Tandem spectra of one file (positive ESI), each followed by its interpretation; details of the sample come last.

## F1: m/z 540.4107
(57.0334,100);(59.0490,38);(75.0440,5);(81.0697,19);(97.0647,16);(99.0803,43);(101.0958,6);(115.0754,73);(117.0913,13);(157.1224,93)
Likely formula C27H54O9 ([M+NH4]+, ion C27H58NO9+). Elutes at 17.8 min.
Possible structures for C27H54O9 [M+NH4]+ (probability): C=CCOCC(C)OCC(C)OCC(C)OCC(C)OCC(C)OCC(C)OCC(C)OCC(C)O (in silico) (19%); C=CCOC(C)COC(C)COC(C)COC(C)COC(C)COC(C)COC(C)COC(C)CO (in silico) (3%); none of these (78%)
Annotated peaks: 57.0334: C3H5O+; 59.0490: C3H7O+; 75.0440: C3H7O2+; 81.0697: C6H9+; 97.0647: C6H9O+; 99.0803: C6H11O+; 101.0958: C6H13O+; 115.0754: C6H11O2+; 117.0913: C6H13O2+; 157.1224: C9H17O2+

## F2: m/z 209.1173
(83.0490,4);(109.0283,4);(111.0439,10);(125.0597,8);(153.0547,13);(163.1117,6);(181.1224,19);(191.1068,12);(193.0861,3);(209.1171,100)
Composition C12H17O3+; not identified further. Elutes at 17.8 min.
Annotated peaks: 83.0490: C5H7O+; 109.0283: C6H5O2+; 111.0439: C6H7O2+; 125.0597: C7H9O2+; 153.0547: C8H9O3+; 163.1117: C11H15O+; 181.1224: C11H17O2+; 191.1068: C12H15O2+; 193.0861: C11H13O3+; 209.1171: C12H17O3+ (precursor)

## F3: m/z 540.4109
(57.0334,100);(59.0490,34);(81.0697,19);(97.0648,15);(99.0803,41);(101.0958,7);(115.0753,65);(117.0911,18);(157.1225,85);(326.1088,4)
Likely formula C27H54O9 ([M+NH4]+, ion C27H58NO9+). Likely class: Organooxygen compounds. Elutes at 17.8 min.
Possible structures for C27H54O9 [M+NH4]+ (probability): C=CCOCC(C)OCC(C)OCC(C)OCC(C)OCC(C)OCC(C)OCC(C)OCC(C)O (in silico) (19%); C=CCOC(C)COC(C)COC(C)COC(C)COC(C)COC(C)COC(C)COC(C)CO (in silico) (3%); none of these (78%)
Annotated peaks: 57.0334: C3H5O+; 59.0490: C3H7O+; 81.0697: C6H9+; 97.0648: C6H9O+; 99.0803: C6H11O+; 101.0958: C6H13O+; 115.0753: C6H11O2+; 117.0911: C6H13O2+; 157.1225: C9H17O2+

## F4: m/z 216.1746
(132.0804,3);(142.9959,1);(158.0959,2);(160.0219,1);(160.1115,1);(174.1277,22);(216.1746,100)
Composition C15H22N+; not identified further. Elutes at 17.9 min.
Annotated peaks: 132.0804: C9H10N+; 158.0959: C11H12N+; 160.1115: C11H14N+; 174.1277: C12H16N+; 216.1746: C15H22N+ (precursor)

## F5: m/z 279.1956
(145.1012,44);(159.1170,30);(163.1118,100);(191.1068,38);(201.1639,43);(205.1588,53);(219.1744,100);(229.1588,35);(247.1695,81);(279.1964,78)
Composition C17H27O3+; not identified further. Elutes at 18.0 min.
Annotated peaks: 145.1012: C11H13+; 159.1170: C12H15+; 163.1118: C11H15O+; 191.1068: C12H15O2+; 201.1639: C15H21+; 205.1588: C14H21O+; 219.1744: C15H23O+; 229.1588: C16H21O+; 247.1695: C16H23O2+; 279.1964: C17H27O3+ (precursor)

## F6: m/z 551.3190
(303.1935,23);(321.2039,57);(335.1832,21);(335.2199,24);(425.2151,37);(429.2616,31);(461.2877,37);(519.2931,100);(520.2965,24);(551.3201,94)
Likely formula C28H48O9 ([M+Na]+, ion C28H48NaO9+). Elutes at 18.2 min.
Annotated peaks: 303.1935: C17H28NaO3+; 321.2039: C17H30NaO4+; 335.1832: C17H28NaO5+; 335.2199: C18H32NaO4+; 425.2151: C20H34NaO8+; 429.2616: C24H38NaO5+; 461.2877: C25H42NaO6+; 519.2931: C27H44NaO8+; 551.3201: C28H48NaO9+ (precursor)

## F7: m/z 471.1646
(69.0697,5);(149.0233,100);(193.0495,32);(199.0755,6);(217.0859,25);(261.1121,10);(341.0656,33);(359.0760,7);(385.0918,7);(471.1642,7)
Precursor ion composition C25H27O9+; no structure assigned. Elutes at 18.2 min.
Annotated peaks: 69.0697: C5H9+; 149.0233: C8H5O3+; 193.0495: C10H9O4+; 199.0755: C13H11O2+; 217.0859: C13H13O3+; 261.1121: C15H17O4+; 341.0656: C18H13O7+; 359.0760: C18H15O8+; 385.0918: C20H17O8+; 471.1642: C25H27O9+ (precursor)

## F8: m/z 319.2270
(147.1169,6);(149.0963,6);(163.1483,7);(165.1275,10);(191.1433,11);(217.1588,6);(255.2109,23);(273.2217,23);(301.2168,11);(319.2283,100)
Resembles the [M+H-H2O]+ spectrum of 7-hydroxy-1,4a-dimethyl-9-oxo-7-propan-2-yl-2,3,4,4b,5,6,10,10a-octahydrophenanthrene-1-carboxylic acid (CC(C)C1(O)C=C2C(=O)CC3C(C)(C(=O)O)CCCC3(C)C2CC1, m/z 317.2111); the precursor differs by +H2. Ion formula C20H31O3+. The link is tentative. Elutes at 18.3 min.
Annotated peaks: 147.1169: C11H15+; 149.0963: C10H13O+; 163.1483: C12H19+; 165.1275: C11H17O+; 191.1433: C13H19O+; 217.1588: C15H21O+; 255.2109: C19H27+; 273.2217: C19H29O+; 301.2168: C20H29O2+; 319.2283: C20H31O3+ (precursor)

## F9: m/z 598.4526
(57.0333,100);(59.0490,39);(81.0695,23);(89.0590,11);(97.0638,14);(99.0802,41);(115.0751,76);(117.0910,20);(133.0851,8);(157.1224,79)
Likely formula C30H60O10 ([M+NH4]+, ion C30H64NO10+). Likely class: Organooxygen compounds. Elutes at 18.5 min.
Possible structures for C30H60O10 [M+NH4]+ (probability): C=CCOCC(C)OCC(C)OCC(C)OCC(C)OCC(C)OCC(C)OCC(C)OCC(C)OCC(C)O (in silico) (18%); C=CCOC(C)COC(C)COC(C)COC(C)COC(C)COC(C)COC(C)COC(C)COC(C)CO (in silico) (5%); none of these (77%)
Annotated peaks: 57.0333: C3H5O+; 59.0490: C3H7O+; 81.0695: C6H9+; 89.0590: C4H9O2+; 97.0638: C6H9O+; 99.0802: C6H11O+; 115.0751: C6H11O2+; 117.0910: C6H13O2+; 133.0851: C6H13O3+; 157.1224: C9H17O2+

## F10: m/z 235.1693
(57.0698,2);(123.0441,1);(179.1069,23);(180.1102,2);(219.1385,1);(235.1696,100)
[M+H]+ of C15H22O2: 3,5-Ditert-butyl-4-hydroxybenzaldehyde, CC(C)(C)c1cc(C=O)cc(C(C)(C)C)c1O. Elutes at 18.5 min.
Possible structures for C15H22O2 [M+H]+ (probability): 3,5-Ditert-butyl-4-hydroxybenzaldehyde, CC(C)(C)c1cc(C=O)cc(C(C)(C)C)c1O (91%); 3,5-Di-tert-butylsalicylaldehyde, CC(C)(C)c1cc(C=O)c(O)c(C(C)(C)C)c1 (5%); none of these (4%)
Annotated peaks: 57.0698: C4H9+ (*C(C)(C)C); 179.1069: C11H15O2+ (*c1cc(C=O)cc(C(C)(C)C)c1O); 235.1696: C15H23O2+ (precursor)

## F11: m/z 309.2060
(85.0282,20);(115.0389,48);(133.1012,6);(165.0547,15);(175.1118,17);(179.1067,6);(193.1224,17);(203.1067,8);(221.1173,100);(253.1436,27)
Likely formula C18H28O4 ([M+H]+, ion C18H29O4+). Elutes at 18.5 min.
Annotated peaks: 85.0282: C4H5O2+; 115.0389: C5H7O3+; 133.1012: C10H13+; 165.0547: C9H9O3+; 175.1118: C12H15O+; 179.1067: C11H15O2+; 193.1224: C12H17O2+; 221.1173: C13H17O3+; 253.1436: C14H21O4+

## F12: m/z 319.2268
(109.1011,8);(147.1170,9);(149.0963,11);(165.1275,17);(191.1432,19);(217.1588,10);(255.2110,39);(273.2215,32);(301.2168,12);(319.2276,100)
Level 3: related to the [M+H-H2O]+ ion of 7-hydroxy-1,4a-dimethyl-9-oxo-7-propan-2-yl-2,3,4,4b,5,6,10,10a-octahydrophenanthrene-1-carboxylic acid, CC(C)C1(O)C=C2C(=O)CC3C(C)(C(=O)O)CCCC3(C)C2CC1, with +H2 (+2.0157 Da). That gives C20H31O3+. Probably two more hydrogens (a reduced form); the site is not known. The link is tentative. Elutes at 18.6 min.
Annotated peaks: 109.1011: C8H13+; 147.1170: C11H15+; 149.0963: C10H13O+; 165.1275: C11H17O+; 191.1432: C13H19O+; 217.1588: C15H21O+; 255.2110: C19H27+; 273.2215: C19H29O+; 301.2168: C20H29O2+; 319.2276: C20H31O3+ (precursor)

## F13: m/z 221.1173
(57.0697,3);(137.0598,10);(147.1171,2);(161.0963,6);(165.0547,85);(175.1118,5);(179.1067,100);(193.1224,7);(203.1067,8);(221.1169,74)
Composition C13H17O3+; not identified further. Elutes at 18.6 min.
Annotated peaks: 137.0598: C8H9O2+; 161.0963: C11H13O+; 165.0547: C9H9O3+; 175.1118: C12H15O+; 179.1067: C11H15O2+; 193.1224: C12H17O2+; 203.1067: C13H15O2+; 221.1169: C13H17O3+ (precursor)

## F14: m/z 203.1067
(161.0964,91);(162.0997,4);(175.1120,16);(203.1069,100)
Composition C13H15O2+; not identified further. Elutes at 18.6 min.
Annotated peaks: 161.0964: C11H13O+; 175.1120: C12H15O+; 203.1069: C13H15O2+ (precursor)

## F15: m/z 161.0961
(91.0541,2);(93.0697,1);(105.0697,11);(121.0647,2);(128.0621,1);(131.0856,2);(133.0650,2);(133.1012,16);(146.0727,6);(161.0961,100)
Composition C11H13O+; not identified further. Elutes at 18.7 min.
Annotated peaks: 91.0541: C7H7+; 93.0697: C7H9+; 105.0697: C8H9+; 121.0647: C8H9O+; 131.0856: C10H11+; 133.0650: C9H9O+; 133.1012: C10H13+; 146.0727: C10H10O+•; 161.0961: C11H13O+ (precursor)

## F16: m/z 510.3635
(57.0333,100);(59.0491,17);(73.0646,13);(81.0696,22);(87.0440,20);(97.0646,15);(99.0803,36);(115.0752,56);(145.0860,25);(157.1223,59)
Likely formula C25H48O9 ([M+NH4]+, ion C25H52NO9+). Elutes at 18.7 min.
Annotated peaks: 57.0333: C3H5O+; 59.0491: C3H7O+; 73.0646: C4H9O+; 81.0696: C6H9+; 87.0440: C4H7O2+; 97.0646: C6H9O+; 99.0803: C6H11O+; 115.0752: C6H11O2+; 145.0860: C7H13O3+; 157.1223: C9H17O2+

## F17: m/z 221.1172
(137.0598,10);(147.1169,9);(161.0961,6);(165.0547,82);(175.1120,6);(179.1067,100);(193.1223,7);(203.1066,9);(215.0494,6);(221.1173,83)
Composition C13H17O3+; not identified further. Elutes at 18.7 min.
Annotated peaks: 137.0598: C8H9O2+; 147.1169: C11H15+; 161.0961: C11H13O+; 165.0547: C9H9O3+; 175.1120: C12H15O+; 179.1067: C11H15O2+; 193.1223: C12H17O2+; 203.1066: C13H15O2+; 221.1173: C13H17O3+ (precursor)

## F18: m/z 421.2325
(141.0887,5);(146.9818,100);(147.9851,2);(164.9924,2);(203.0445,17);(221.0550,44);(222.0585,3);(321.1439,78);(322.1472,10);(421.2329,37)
Composition C18H39NaO7P+; not identified further. Elutes at 18.8 min.
Annotated peaks: 141.0887: C6H14NaO2+; 146.9818: C2H5NaO4P+; 203.0445: C6H13NaO4P+; 221.0550: C6H15NaO5P+; 321.1439: C12H27NaO6P+; 421.2329: C18H39NaO7P+ (precursor)

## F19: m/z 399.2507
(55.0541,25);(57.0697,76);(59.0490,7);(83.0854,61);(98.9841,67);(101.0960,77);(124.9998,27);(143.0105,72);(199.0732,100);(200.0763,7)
[M+H]+ of Tri(butoxyethyl)phosphate (C18H39O7P); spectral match. C(CC)COCCOP(=O)(OCCOCCCC)OCCOCCCC. Elutes at 18.9 min.
Annotated peaks: 55.0541: C4H7+; 57.0697: C4H9+; 59.0490: C3H7O+; 83.0854: C6H11+; 98.9841: H4O4P+; 101.0960: C6H13O+; 124.9998: C2H6O4P+; 143.0105: C2H8O5P+; 199.0732: C6H16O5P+

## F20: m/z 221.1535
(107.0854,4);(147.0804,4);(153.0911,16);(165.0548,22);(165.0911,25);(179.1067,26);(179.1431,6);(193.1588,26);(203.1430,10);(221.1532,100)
Composition C14H21O2+; not identified further. Elutes at 18.9 min.
Annotated peaks: 107.0854: C8H11+; 147.0804: C10H11O+; 153.0911: C9H13O2+; 165.0911: C10H13O2+; 179.1067: C11H15O2+; 179.1431: C12H19O+; 193.1588: C13H21O+; 203.1430: C14H19O+; 221.1532: C14H21O2+ (precursor)

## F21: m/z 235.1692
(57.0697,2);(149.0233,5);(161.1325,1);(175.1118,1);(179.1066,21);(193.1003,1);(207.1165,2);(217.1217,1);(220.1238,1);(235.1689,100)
Likely formula C15H22O2 ([M+H]+, ion C15H23O2+). Elutes at 18.9 min.
Possible structures for C15H22O2 [M+H]+ (probability): Petasol, C=C(C)C1CC2(C)C(=CC1=O)CCC(O)C2C (16%); none of these (84%)
Annotated peaks: 57.0697: C4H9+; 161.1325: C12H17+; 175.1118: C12H15O+; 179.1066: C11H15O2+; 235.1689: C15H23O2+ (precursor)

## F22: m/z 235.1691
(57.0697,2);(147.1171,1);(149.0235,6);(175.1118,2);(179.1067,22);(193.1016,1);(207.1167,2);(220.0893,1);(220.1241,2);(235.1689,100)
Likely formula C15H22O2 ([M+H]+, ion C15H23O2+). Elutes at 18.9 min.
Possible structures for C15H22O2 [M+H]+ (probability): CCc1ccc(C(=O)OC(CC)C(C)C)cc1 (22%); Petasol, C=C(C)C1CC2(C)C(=CC1=O)CCC(O)C2C (5%); none of these (73%)
Annotated peaks: 57.0697: C4H9+; 147.1171: C11H15+; 175.1118: C12H15O+; 179.1067: C11H15O2+; 235.1689: C15H23O2+ (precursor)

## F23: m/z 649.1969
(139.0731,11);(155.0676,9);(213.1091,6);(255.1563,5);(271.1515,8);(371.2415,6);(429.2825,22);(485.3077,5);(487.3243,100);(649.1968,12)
No annotation. Elutes at 19.0 min.

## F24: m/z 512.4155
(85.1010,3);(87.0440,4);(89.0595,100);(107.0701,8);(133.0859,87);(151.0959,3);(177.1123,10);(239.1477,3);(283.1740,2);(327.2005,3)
Likely formula C26H54O8 ([M+NH4]+, ion C26H58NO8+). Elutes at 19.1 min.
Possible structures for C26H54O8 [M+NH4]+ (probability): Dodecylheptaglycol, CCCCCCCCCCCCOCCOCCOCCOCCOCCOCCOCCO (32%); CCCCCCCCCCC(C)OCCOCCOCCOCCOCCOCCOCCO (in silico) (4%); none of these (64%)
Annotated peaks: 89.0595: C4H9O2+; 107.0701: C4H11O3+; 133.0859: C6H13O3+; 177.1123: C8H17O4+

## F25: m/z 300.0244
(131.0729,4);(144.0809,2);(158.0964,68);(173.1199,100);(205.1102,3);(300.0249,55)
No annotation. Elutes at 19.2 min.

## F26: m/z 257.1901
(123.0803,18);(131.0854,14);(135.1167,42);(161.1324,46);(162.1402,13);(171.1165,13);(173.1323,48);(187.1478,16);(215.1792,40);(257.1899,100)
Composition C18H25O+; not identified further. Elutes at 19.4 min.
Annotated peaks: 123.0803: C8H11O+; 131.0854: C10H11+; 135.1167: C10H15+; 161.1324: C12H17+; 162.1402: C12H18+•; 171.1165: C13H15+; 173.1323: C13H17+; 187.1478: C14H19+; 215.1792: C16H23+; 257.1899: C18H25O+ (precursor)

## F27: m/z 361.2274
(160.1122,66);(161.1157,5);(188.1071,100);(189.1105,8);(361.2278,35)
Likely formula C24H28N2O ([M+H]+, ion C24H29N2O+). Elutes at 19.4 min.
Possible structures for C24H28N2O [M+H]+ (probability): CN1C(=CC2C(=O)C(C)(C)c3ccccc3N2C)C(C)(C)c2ccccc21 (26%); CN1C2=CC3(OC2C(C)(C)c2ccccc21)N(C)c1ccccc1C3(C)C (11%); CN(C)c1ccc(C=C2CCCC(=Cc3ccc(N(C)C)cc3)C2=O)cc1 (5%); none of these (58%)
Annotated peaks: 160.1122: C11H14N+; 188.1071: C12H14NO+; 361.2278: C24H29N2O+ (precursor)

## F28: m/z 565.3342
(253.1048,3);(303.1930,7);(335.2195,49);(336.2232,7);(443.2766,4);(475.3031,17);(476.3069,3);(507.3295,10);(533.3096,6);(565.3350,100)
Likely formula C29H50O9 ([M+Na]+, ion C29H50NaO9+). Elutes at 19.4 min.
Annotated peaks: 253.1048: C11H18NaO5+; 303.1930: C17H28NaO3+; 335.2195: C18H32NaO4+; 443.2766: C25H40NaO5+; 475.3031: C26H44NaO6+; 507.3295: C27H48NaO7+; 533.3096: C28H46NaO8+; 565.3350: C29H50NaO9+ (precursor)

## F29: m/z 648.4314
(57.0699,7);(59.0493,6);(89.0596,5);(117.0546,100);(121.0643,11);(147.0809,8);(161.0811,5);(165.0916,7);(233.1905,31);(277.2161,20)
Likely formula C33H58O11 ([M+NH4]+, ion C33H62NO11+). Likely class: Benzene and substituted derivatives. Elutes at 19.5 min.
Possible structures for C33H58O11 [M+NH4]+ (probability): COC(=O)COCCOCCOCCOCCOCCOCCOCCOCCOc1ccc(C(C)(C)CC(C)(C)C)cc1 (in silico) (19%); CCCCCCCCc1ccc(OCCOCCOCCOCCOCCOCCOCCOCCOCC(=O)OC)cc1 (4%); none of these (77%)
Annotated peaks: 57.0699: C4H9+; 59.0493: C3H7O+; 89.0596: C4H9O2+; 117.0546: C5H9O3+; 121.0643: C8H9O+; 147.0809: C10H11O+; 161.0811: C7H13O4+; 165.0916: C10H13O2+; 233.1905: C16H25O+; 277.2161: C18H29O2+

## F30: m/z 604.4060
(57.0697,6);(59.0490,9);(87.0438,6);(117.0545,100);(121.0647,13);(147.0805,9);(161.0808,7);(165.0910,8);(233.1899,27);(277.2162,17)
Likely formula C31H54O10 ([M+NH4]+, ion C31H58NO10+). Elutes at 19.6 min.
Possible structures for C31H54O10 [M+NH4]+ (probability): COC(=O)COCCOCCOCCOCCOCCOCCOCCOc1ccc(C(C)(C)CC(C)(C)C)cc1 (in silico) (17%); CCCCCCCCc1ccc(OCCOCCOCCOCCOCCOCCOCCOCC(=O)OC)cc1 (10%); none of these (73%)
Annotated peaks: 57.0697: C4H9+; 59.0490: C3H7O+; 87.0438: C4H7O2+; 117.0545: C5H9O3+; 121.0647: C8H9O+; 147.0805: C10H11O+; 161.0808: C7H13O4+; 165.0910: C10H13O2+; 233.1899: C16H25O+; 277.2162: C18H29O2+

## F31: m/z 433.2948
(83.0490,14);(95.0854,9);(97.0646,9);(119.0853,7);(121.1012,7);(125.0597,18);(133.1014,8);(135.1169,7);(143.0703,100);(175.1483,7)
Composition C26H41O5+; not identified further. Elutes at 19.6 min.
Annotated peaks: 83.0490: C5H7O+; 95.0854: C7H11+; 97.0646: C6H9O+; 119.0853: C9H11+; 121.1012: C9H13+; 125.0597: C7H9O2+; 133.1014: C10H13+; 135.1169: C10H15+; 143.0703: C7H11O3+; 175.1483: C13H19+

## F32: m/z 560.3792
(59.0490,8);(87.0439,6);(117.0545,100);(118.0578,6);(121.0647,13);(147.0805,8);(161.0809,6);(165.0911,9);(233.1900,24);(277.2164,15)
Likely formula C29H50O9 ([M+NH4]+, ion C29H54NO9+). Elutes at 19.7 min.
Possible structures for C29H50O9 [M+NH4]+ (probability): COC(=O)COCCOCCOCCOCCOCCOCCOc1ccc(C(C)(C)CC(C)(C)C)cc1 (in silico) (22%); CCCCCCCCc1ccc(OCCOCCOCCOCCOCCOCCOCC(=O)OC)cc1 (4%); none of these (74%)
Annotated peaks: 59.0490: C3H7O+; 87.0439: C4H7O2+; 117.0545: C5H9O3+; 121.0647: C8H9O+; 147.0805: C10H11O+; 161.0809: C7H13O4+; 165.0911: C10H13O2+; 233.1900: C16H25O+; 277.2164: C18H29O2+

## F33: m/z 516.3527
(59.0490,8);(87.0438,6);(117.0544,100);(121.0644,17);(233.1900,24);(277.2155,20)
Likely formula C27H46O8 ([M+NH4]+, ion C27H50NO8+). Elutes at 19.7 min.
Possible structures for C27H46O8 [M+NH4]+ (probability): COC(=O)COCCOCCOCCOCCOCCOc1ccc(C(C)(C)CC(C)(C)C)cc1 (in silico) (23%); none of these (77%)
Annotated peaks: 59.0490: C3H7O+; 87.0438: C4H7O2+; 117.0544: C5H9O3+; 121.0644: C8H9O+; 233.1900: C16H25O+; 277.2155: C18H29O2+

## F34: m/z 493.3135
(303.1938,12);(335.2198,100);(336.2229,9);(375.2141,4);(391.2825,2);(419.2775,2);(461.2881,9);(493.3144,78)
Likely formula C26H46O7 ([M+Na]+, ion C26H46NaO7+). Elutes at 19.7 min.
Annotated peaks: 303.1938: C17H28NaO3+; 335.2198: C18H32NaO4+; 461.2881: C25H42NaO6+; 493.3144: C26H46NaO7+ (precursor)

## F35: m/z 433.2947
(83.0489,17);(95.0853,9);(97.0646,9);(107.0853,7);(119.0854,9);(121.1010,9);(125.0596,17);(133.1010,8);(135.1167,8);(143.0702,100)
Composition C26H41O5+; not identified further. Elutes at 19.7 min.
Annotated peaks: 83.0489: C5H7O+; 95.0853: C7H11+; 97.0646: C6H9O+; 107.0853: C8H11+; 119.0854: C9H11+; 121.1010: C9H13+; 125.0596: C7H9O2+; 133.1010: C10H13+; 135.1167: C10H15+; 143.0702: C7H11O3+

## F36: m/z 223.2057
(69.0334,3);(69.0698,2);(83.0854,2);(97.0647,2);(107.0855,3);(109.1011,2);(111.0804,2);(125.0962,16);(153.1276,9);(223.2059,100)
Likely formula C15H26O ([M+H]+, ion C15H27O+). Elutes at 19.8 min.
Possible structures for C15H26O [M+H]+ (probability): 3-heptyl-5,5-dimethylcyclohex-2-en-1-one, CCCCCCCC1=CC(=O)CC(C)(C)C1 (43%); none of these (57%)
Annotated peaks: 69.0334: C4H5O+; 69.0698: C5H9+; 83.0854: C6H11+; 97.0647: C6H9O+; 107.0855: C8H11+; 109.1011: C8H13+; 111.0804: C7H11O+; 125.0962: C8H13O+; 153.1276: C10H17O+; 223.2059: C15H27O+ (precursor)

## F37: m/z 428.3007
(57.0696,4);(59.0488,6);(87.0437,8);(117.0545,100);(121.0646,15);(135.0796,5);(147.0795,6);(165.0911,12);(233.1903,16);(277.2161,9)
Likely formula C23H38O6 ([M+NH4]+, ion C23H42NO6+). Elutes at 19.8 min.
Possible structures for C23H38O6 [M+NH4]+ (probability): COC(=O)COCCOCCOCCOc1ccc(C(C)(C)CC(C)(C)C)cc1 (in silico) (20%); CCCCCCCCc1ccc(OCCOCCOCCOCC(=O)OC)cc1 (4%); none of these (76%)
Annotated peaks: 57.0696: C4H9+; 59.0488: C3H7O+; 87.0437: C4H7O2+; 117.0545: C5H9O3+; 121.0646: C8H9O+; 135.0796: C9H11O+; 147.0795: C10H11O+; 165.0911: C10H13O2+; 233.1903: C16H25O+; 277.2161: C18H29O2+

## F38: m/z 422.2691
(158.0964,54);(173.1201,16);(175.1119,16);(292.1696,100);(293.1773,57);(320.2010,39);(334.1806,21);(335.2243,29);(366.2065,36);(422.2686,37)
Likely formula C27H35NO3 ([M+H]+, ion C27H36NO3+). Elutes at 20.1 min.
Annotated peaks: 158.0964: C11H12N+; 173.1201: C12H15N+•; 175.1119: C12H15O+; 292.1696: C20H22NO+; 293.1773: C20H23NO+•; 320.2010: C22H26NO+; 334.1806: C22H24NO2+; 335.2243: C23H29NO+•; 366.2065: C23H28NO3+; 422.2686: C27H36NO3+ (precursor)

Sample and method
Source given for the study: environmental samples
MS platform: Q Exactive
Preparation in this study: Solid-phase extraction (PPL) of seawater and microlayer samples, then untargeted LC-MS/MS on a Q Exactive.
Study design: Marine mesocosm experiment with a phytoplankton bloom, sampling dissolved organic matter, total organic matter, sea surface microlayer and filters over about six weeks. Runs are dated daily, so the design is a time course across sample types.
Setting: seaspray mesocosm
Material: dissolved organic matter
Extract: solid-phase extraction (PPL)
Dataset: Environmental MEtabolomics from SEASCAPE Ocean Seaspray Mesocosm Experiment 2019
